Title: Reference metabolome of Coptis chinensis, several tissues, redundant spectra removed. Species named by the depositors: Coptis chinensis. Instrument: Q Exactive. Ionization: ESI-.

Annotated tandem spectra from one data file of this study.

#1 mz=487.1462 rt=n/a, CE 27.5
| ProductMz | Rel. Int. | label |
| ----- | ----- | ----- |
| 487.1418 | 39 | C21H27O13- (precursor) |
| 205.0506 | 10 | C11H9O4- |
| 190.0273 | 8 |  |
| 179.0560 | 18 | C6H11O6- |
| 167.0712 | 4 | C9H11O3- |
| 165.0555 | 54 | C9H9O3- |
| 161.0457 | 7 | C6H9O5- |
| 133.0295 | 100 | C8H5O2- |
| 119.0350 | 23 | C4H7O4- |
| 115.0400 | 11 | C5H7O3- |
| 113.0243 | 18 | C5H5O3- |
| 101.0244 | 30 | C4H5O3- |
| 89.0244 | 74 | C3H5O3- |
| 85.0294 | 11 | C4H5O2- |
| 71.0138 | 53 | C3H3O2- |
| 59.0138 | 100 | C2H3O2- |
-> Likely formula C21H28O13 ([M-H]-, ion C21H27O13-). Estimated probability 0.83.

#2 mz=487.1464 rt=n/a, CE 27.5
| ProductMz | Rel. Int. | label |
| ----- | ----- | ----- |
| 487.1449 | 5 | C21H27O13- (precursor) |
| 325.0933 | 34 | C15H17O8- |
| 205.0512 | 6 | C11H9O4- |
| 163.0402 | 100 | C9H7O3- |
| 161.0601 | 5 | C10H9O2- |
| 145.0294 | 17 | C9H5O2- |
| 119.0502 | 49 | C8H7O- |
-> Likely formula C21H28O13 ([M-H]-, ion C21H27O13-). Class: Organooxygen compounds. Estimated probability 0.98.

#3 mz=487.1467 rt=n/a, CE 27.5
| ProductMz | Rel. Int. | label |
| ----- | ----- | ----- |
| 487.1485 | 25 | C21H27O13- (precursor) |
| 367.1026 | 5 | C17H19O9- |
| 325.0933 | 9 | C15H17O8- |
| 265.0719 | 8 | C13H13O6- |
| 235.0611 | 9 | C12H11O5- |
| 205.0508 | 26 | C11H9O4- |
| 163.0402 | 100 | C9H7O3- |
| 161.0608 | 26 | C10H9O2- |
| 145.0298 | 11 | C9H5O2- |
| 119.0502 | 59 | C8H7O- |
-> Likely formula C21H28O13 ([M-H]-, ion C21H27O13-). Class: Organooxygen compounds. Estimated probability 0.96.

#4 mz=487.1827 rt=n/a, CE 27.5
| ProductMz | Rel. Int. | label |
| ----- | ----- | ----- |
| 487.1828 | 100 | C22H31O12- (precursor) |
| 223.0615 | 12 | C11H11O5- |
| 205.0507 | 86 | C11H9O4- |
| 190.0273 | 71 | C10H6O4-• |
| 175.0037 | 7 |  |
| 164.0482 | 18 | C9H8O3-• |
| 149.0248 | 5 | C8H5O3- |
| 101.0243 | 4 | C4H5O3- |
| 71.0138 | 6 | C3H3O2- |
| 59.0138 | 9 | C2H3O2- |
-> Ion formula C22H31O12-; adduct and structure open. Class: Fatty Acyls. Estimated probability 1.00.

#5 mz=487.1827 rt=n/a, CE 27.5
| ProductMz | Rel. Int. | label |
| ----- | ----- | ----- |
| 487.1829 | 100 | C22H31O12- (precursor) |
| 223.0613 | 14 | C11H11O5- |
| 205.0508 | 92 | C11H9O4- |
| 190.0274 | 67 | C10H6O4-• |
| 175.0039 | 5 |  |
| 164.0480 | 18 | C9H8O3-• |
| 149.0244 | 6 | C8H5O3- |
| 101.0242 | 5 | C4H5O3- |
| 71.0138 | 5 | C3H3O2- |
| 59.0140 | 6 | C2H3O2- |
-> Ion formula C22H31O12-; adduct and structure open. Class: Fatty Acyls. Estimated probability 1.00.

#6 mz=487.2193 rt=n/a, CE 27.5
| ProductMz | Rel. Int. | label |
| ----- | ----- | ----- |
| 487.2191 | 100 | C23H35O11- (precursor) |
| 223.0976 | 3 | C12H15O4- |
| 181.0871 | 8 | C10H13O3- |
| 179.1073 | 7 | C11H15O2- |
| 163.0766 | 7 | C10H11O2- |
| 161.0974 | 5 | C11H13O- |
| 161.0455 | 3 | C6H9O5- |
| 137.0974 | 12 | C9H13O- |
| 135.0816 | 3 | C9H11O- |
| 113.0249 | 6 | C5H5O3- |
| 101.0244 | 10 | C4H5O3- |
| 99.0089 | 5 | C4H3O3- |
| 89.0246 | 1 | C3H5O3- |
| 87.0086 | 3 | C3H3O3- |
| 85.0295 | 5 | C4H5O2- |
| 73.0294 | 5 | C3H5O2- |
| 71.0138 | 9 | C3H3O2- |
| 59.0139 | 33 | C2H3O2- |
-> Ion formula C23H35O11-; adduct and structure open. Estimated probability 0.99.

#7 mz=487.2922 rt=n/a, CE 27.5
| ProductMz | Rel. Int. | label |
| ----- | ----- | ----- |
| 487.2946 | 21 | C25H43O9- (precursor) |
| 331.2495 | 7 | C18H35O5- |
| 313.2389 | 63 | C18H33O4- |
| 191.0564 | 100 | C7H11O6- |
| 183.1391 | 18 | C11H19O2- |
| 129.0923 | 10 | C7H13O2- |
| 111.0453 | 7 | C6H7O2- |
| 93.0345 | 11 | C6H5O- |
-> Likely formula C25H44O9 ([M-H]-, ion C25H43O9-). Estimated probability 0.94.

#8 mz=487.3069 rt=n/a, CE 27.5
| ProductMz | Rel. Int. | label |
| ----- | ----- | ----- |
| 487.3059 | 100 | C29H43O6- (precursor) |
| 443.3164 | 18 | C28H43O4- (loss of CO2) |
| 425.3026 | 2 |  |
| 399.3273 | 3 | C27H43O2- (loss of C2O4) |
| 395.7377 | 2 |  |
| 381.3162 | 38 | C27H41O- |
| 371.2957 | 8 | C25H39O2- |
| 355.2663 | 4 |  |
| 353.2835 | 9 |  |
| 334.2499 | 3 |  |
| 333.2423 | 9 |  |
| 319.2274 | 3 | C20H31O3- |
| 289.2527 | 2 |  |
| 237.9837 | 2 |  |
| 152.0475 | 3 |  |
| 132.0020 | 2 |  |
| 109.0658 | 18 | C7H9O- |
| 107.0501 | 4 | C7H7O- |
-> Likely formula C29H44O6 ([M-H]-, ion C29H43O6-). Estimated probability 0.98.

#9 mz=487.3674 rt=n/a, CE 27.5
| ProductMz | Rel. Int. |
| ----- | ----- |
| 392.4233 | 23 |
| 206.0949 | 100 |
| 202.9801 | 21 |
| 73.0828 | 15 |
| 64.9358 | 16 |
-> Unassigned.

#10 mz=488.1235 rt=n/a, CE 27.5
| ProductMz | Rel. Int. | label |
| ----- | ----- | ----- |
| 488.1230 | 15 | C20H26NO11S- (precursor) |
| 367.1036 | 63 | C17H19O9- |
| 197.0462 | 4 | C9H9O5- |
| 193.0506 | 100 | C10H9O4- |
| 191.0563 | 30 | C7H11O6- |
| 173.0451 | 15 | C7H9O5- |
| 155.0350 | 5 | C7H7O4- |
| 149.0608 | 21 | C9H9O2- |
| 134.0374 | 55 | C8H6O2-• |
| 120.0124 | 17 | C3H6NO2S- |
| 117.0347 | 4 | C8H5O- |
| 111.0452 | 4 | C6H7O2- |
| 110.9852 | 5 |  |
| 78.9590 | 4 |  |
-> Likely formula C20H27NO11S ([M-H]-, ion C20H26NO11S-). Class: Carboxylic acids and derivatives. Estimated probability 0.98.
Candidates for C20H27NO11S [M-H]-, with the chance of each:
COc1cc(C(CC(=O)OC2CC(O)(C(=O)O)CC(O)C2O)SCC(N)C(=O)O)ccc1O (in silico) 10%
COc1cc(C(CC(=O)OC2C(O)CC(O)(C(=O)O)CC2O)SCC(N)C(=O)O)ccc1O (in silico) 4%
none of these 86%

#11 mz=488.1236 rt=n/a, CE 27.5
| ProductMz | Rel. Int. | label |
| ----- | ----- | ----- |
| 488.1237 | 21 | C20H26NO11S- (precursor) |
| 367.1036 | 43 | C17H19O9- |
| 193.0505 | 32 | C10H9O4- |
| 191.0563 | 100 | C7H11O6- |
| 173.0454 | 8 | C7H9O5- |
| 149.0607 | 6 | C9H9O2- |
| 134.0374 | 21 | C8H6O2-• |
| 120.0126 | 7 | C3H6NO2S- |
-> Likely formula C20H27NO11S ([M-H]-, ion C20H26NO11S-). Class: Carboxylic acids and derivatives. Estimated probability 0.99.
Candidates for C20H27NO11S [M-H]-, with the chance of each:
COc1cc(C(CC(=O)OC2CC(O)(C(=O)O)CC(O)C2O)SCC(N)C(=O)O)ccc1O (in silico) 10%
COc1cc(C(CC(=O)OC2C(O)CC(O)(C(=O)O)CC2O)SCC(N)C(=O)O)ccc1O (in silico) 4%
none of these 86%

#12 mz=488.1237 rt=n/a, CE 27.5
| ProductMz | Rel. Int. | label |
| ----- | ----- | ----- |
| 488.1245 | 4 | C20H26NO11S- (precursor) |
| 367.1041 | 48 | C17H19O9- |
| 193.0509 | 23 | C10H9O4- |
| 191.0564 | 11 | C7H11O6- |
| 173.0455 | 100 | C7H9O5- |
| 149.0608 | 8 | C9H9O2- |
| 134.0374 | 19 | C8H6O2-• |
| 93.0344 | 10 | C6H5O- |
-> Likely formula C20H27NO11S ([M-H]-, ion C20H26NO11S-). Class: Carboxylic acids and derivatives. Estimated probability 0.96.
Candidates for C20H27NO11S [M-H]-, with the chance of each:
COc1cc(C(CC(=O)OC2CC(O)(C(=O)O)CC(O)C2O)SCC(N)C(=O)O)ccc1O (in silico) 10%
COc1cc(C(CC(=O)OC2C(O)CC(O)(C(=O)O)CC2O)SCC(N)C(=O)O)ccc1O (in silico) 4%
none of these 86%

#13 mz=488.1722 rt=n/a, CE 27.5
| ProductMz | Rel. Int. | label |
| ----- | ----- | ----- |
| 488.1719 | 100 | C28H26NO7- (precursor) |
| 336.0638 | 7 |  |
| 325.1084 | 49 | C19H17O5- |
| 311.0916 | 5 | C18H15O5- |
| 310.0851 | 86 | C18H14O5-• |
| 309.0768 | 5 | C18H13O5- |
| 295.0614 | 84 | C17H11O5- |
| 267.0661 | 6 | C16H11O4- |
-> Likely formula C28H27NO7 ([M-H]-, ion C28H26NO7-). Estimated probability 0.96.

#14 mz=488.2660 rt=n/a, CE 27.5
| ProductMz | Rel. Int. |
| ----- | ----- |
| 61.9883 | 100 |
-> No annotation.

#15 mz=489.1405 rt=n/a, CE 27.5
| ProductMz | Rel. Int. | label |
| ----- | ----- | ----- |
| 429.1190 | 19 | C22H21O9- (loss of C2H4O2) |
| 369.0977 | 22 | C20H17O7- |
| 327.0879 | 62 | C18H15O6- |
| 265.0887 | 32 |  |
| 237.0928 | 12 | C16H13O2- |
| 223.0786 | 18 |  |
| 211.0766 | 100 | C14H11O2- |
| 205.0507 | 70 | C11H9O4- |
| 190.0273 | 46 | C10H6O4-• |
| 175.0400 | 16 | C10H7O3- |
| 164.0481 | 19 | C9H8O3-• |
| 163.0400 | 33 | C9H7O3- |
| 143.0500 | 16 | C10H7O- |
| 119.0503 | 25 | C8H7O- |
| 93.0344 | 22 | C6H5O- |
| 89.0243 | 18 | C3H5O3- |
| 71.0137 | 15 | C3H3O2- |
| 59.0138 | 17 | C2H3O2- |
-> Ion formula C24H25O11-; adduct and structure open. Estimated probability 1.00.

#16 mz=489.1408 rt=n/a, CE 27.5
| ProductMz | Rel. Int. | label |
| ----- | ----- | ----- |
| 489.1405 | 100 | C24H25O11- (precursor) |
| 265.0873 | 17 | C17H13O3- |
| 264.0793 | 5 | C17H12O3-• |
| 253.0873 | 4 | C16H13O3- |
| 239.1076 | 11 | C16H15O2- |
| 237.0922 | 53 | C16H13O2- |
| 223.0762 | 3 | C15H11O2- |
| 211.0766 | 21 | C14H11O2- |
| 210.0683 | 5 |  |
| 177.0558 | 4 | C10H9O3- |
| 171.0452 | 3 | C11H7O2- |
| 163.0400 | 10 | C9H7O3- |
| 159.0450 | 3 | C10H7O2- |
| 145.0660 | 4 | C10H9O- |
| 131.0499 | 4 | C9H7O- |
| 119.0501 | 10 | C8H7O- |
| 96.9931 | 3 | C4HO3- |
| 93.0343 | 8 | C6H5O- |
-> Likely formula C24H26O11 ([M-H]-, ion C24H25O11-). Estimated probability 0.99.

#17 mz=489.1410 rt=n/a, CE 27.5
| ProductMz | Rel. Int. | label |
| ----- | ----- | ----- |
| 489.1412 | 14 | C24H25O11- (precursor) |
| 401.1242 | 9 | C21H21O8- (loss of C3H4O3) |
| 383.1142 | 100 | C21H19O7- |
| 371.1141 | 63 | C20H19O7- |
| 368.0905 | 16 | C20H16O7-• |
| 356.0905 | 31 | C19H16O7-• |
| 353.0671 | 49 | C19H13O7- |
| 352.0963 | 15 | C20H16O6-• |
| 341.0667 | 17 | C18H13O7- |
| 339.0877 | 13 | C19H15O6- |
| 338.0799 | 12 | C19H14O6-• |
| 337.0722 | 52 | C19H13O6- |
| 331.1771 | 17 |  |
| 312.1010 | 15 | C18H16O5-• |
| 297.0769 | 18 | C17H13O5- |
| 87.0089 | 10 | C3H3O3- |
| 71.0138 | 10 | C3H3O2- |
| 59.0138 | 58 | C2H3O2- |
-> Likely formula C23H24O9 ([M+HCOO]-, ion C24H25O11-). Estimated probability 0.79.

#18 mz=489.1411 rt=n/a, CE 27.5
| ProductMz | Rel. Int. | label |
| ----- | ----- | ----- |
| 489.1409 | 100 | C24H25O11- (precursor) |
| 308.0687 | 4 |  |
| 265.0871 | 20 | C17H13O3- |
| 264.0794 | 7 | C17H12O3-• |
| 253.0875 | 4 | C16H13O3- |
| 239.1080 | 12 | C16H15O2- |
| 237.0922 | 51 | C16H13O2- |
| 223.0774 | 6 | C15H11O2- |
| 211.0766 | 27 | C14H11O2- |
| 210.0691 | 7 | C14H10O2-• |
| 177.0556 | 5 | C10H9O3- |
| 163.0400 | 9 | C9H7O3- |
| 159.0454 | 4 | C10H7O2- |
| 131.0502 | 4 | C9H7O- |
| 119.0502 | 9 | C8H7O- |
| 115.0036 | 4 | C4H3O4- |
| 93.0345 | 8 | C6H5O- |
| 71.0139 | 3 | C3H3O2- |
-> Likely formula C24H26O11 ([M-H]-, ion C24H25O11-). Estimated probability 0.99.

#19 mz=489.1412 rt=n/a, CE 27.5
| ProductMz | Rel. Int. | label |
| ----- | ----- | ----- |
| 489.1416 | 100 | C24H25O11- (precursor) |
| 429.1190 | 12 | C22H21O9- (loss of C2H4O2) |
| 369.0985 | 18 | C20H17O7- |
| 327.0880 | 71 | C18H15O6- |
| 283.0974 | 10 | C17H15O4- |
| 265.0885 | 43 |  |
| 239.1081 | 41 | C16H15O2- |
| 237.0927 | 46 | C16H13O2- |
| 223.0773 | 36 | C15H11O2- |
| 211.0766 | 71 | C14H11O2- |
| 210.0686 | 20 | C14H10O2-• |
| 205.0505 | 16 | C11H9O4- |
| 163.0403 | 47 | C9H7O3- |
| 145.0294 | 24 | C9H5O2- |
| 143.0506 | 15 | C10H7O- |
| 119.0504 | 53 | C8H7O- |
| 93.0345 | 23 | C6H5O- |
| 59.0137 | 12 | C2H3O2- |
-> Ion formula C24H25O11-; adduct and structure open. Estimated probability 1.00.

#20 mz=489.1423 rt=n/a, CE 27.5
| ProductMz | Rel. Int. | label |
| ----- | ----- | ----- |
| 489.1418 | 76 | C24H25O11- (precursor) |
| 391.1988 | 5 |  |
| 331.1763 | 11 |  |
| 309.2087 | 4 |  |
| 197.0457 | 100 | C9H9O5- |
| 179.0350 | 73 | C9H7O4- |
| 173.0459 | 5 | C7H9O5- |
| 143.0712 | 4 | C7H11O3- |
| 135.0452 | 39 | C8H7O2- |
| 123.0452 | 24 | C7H7O2- |
| 113.0245 | 4 | C5H5O3- |
| 101.0243 | 8 | C4H5O3- |
| 93.0344 | 8 | C6H5O- |
| 89.0245 | 9 | C3H5O3- |
| 72.9930 | 81 | C2HO3- |
| 71.0138 | 11 | C3H3O2- |
| 59.0138 | 37 | C2H3O2- |
-> Likely formula C24H26O11 ([M-H]-, ion C24H25O11-). Estimated probability 0.96.
